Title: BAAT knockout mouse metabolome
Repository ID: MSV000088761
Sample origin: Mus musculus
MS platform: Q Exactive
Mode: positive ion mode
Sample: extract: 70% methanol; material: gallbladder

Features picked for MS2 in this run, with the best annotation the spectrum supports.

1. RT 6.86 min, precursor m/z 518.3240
strong (>30%): 86.0963 [C5H12N+] 184.0732 [C5H15NO4P+]
medium (5-30%): 60.0809 [C3H10N+] 124.9998 [C2H6O4P+]
weak (<5%): 71.0729 98.9840 104.1068 518.3227 [C26H49NO7P+ precursor]
ID: lysophosphatidylcholine; LPC 18:3; C26H48NO7P; [M+H]+.

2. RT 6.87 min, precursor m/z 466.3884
strong (>30%): 395.3305 [C28H43O+] 413.3414 [C28H45O2+]
medium (5-30%): 55.0544 [C4H7+] 67.0543 [C5H7+] 69.0700 [C5H9+] 79.0542 [C6H7+] 81.0697 [C6H9+] 83.0855 [C6H11+] 93.0699 [C7H9+] 95.0855 [C7H11+] 105.0699 [C8H9+] 107.0855 [C8H11+] 109.1012 [C8H13+] 119.0854 [C9H11+] 121.1013 [C9H13+] 123.1166 [C9H15+] 131.0858 [C10H11+] 133.1010 [C10H13+] 141.1273 145.1012 [C11H13+] 147.1168 [C11H15+] 157.1009 [C12H13+] 159.1167 [C12H15+] 161.1321 [C12H17+] 169.0264 173.1327 [C13H17+] 253.1952 [C19H25+] 377.3185
ID: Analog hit: a known compound | CCC1C(O)C2C(CC(O)C3(C)C(C(C)CC(C)C(=O)O)CCC23)C2(C)CCC(O)CC12 | [M+NH4]+ | delta -1.9793 | +CH2 -O. Likely C28H48O4, observed as [M+NH4]+. Treat the relationship as a lead only.

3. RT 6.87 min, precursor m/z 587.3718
strong (>30%): 253.1945 [C19H25+] 516.3146 [C30H46NO4S+] 534.3231 [C30H48NO5S+]
medium (5-30%): 69.0699 [C5H9+] 81.0698 [C6H9+] 93.0701 [C7H9+] 95.0851 [C7H11+] 105.0696 [C8H9+] 107.0856 [C8H11+] 109.1012 [C8H13+] 119.0852 [C9H11+] 121.1012 [C9H13+] 126.0220 [C2H8NO3S+] 131.0859 [C10H11+] 133.1009 [C10H13+] 135.1169 [C10H15+] 143.0853 [C11H11+] 145.1013 [C11H13+] 159.1171 [C12H15+] 161.1320 [C12H17+] 173.1324 [C13H17+] 185.1321 [C14H17+] 227.1806 255.2101 [C19H27+] 262.1102 [C11H20NO4S+] 335.2733 [C17H39N2O2S+] 391.3012 [C25H43OS+] 552.3322
ID: C30H55N2O7S+; most likely C30H51NO7S as [M+NH4]+. No structure assigned. Class: Steroids and steroid derivatives. Confidence 0.96.
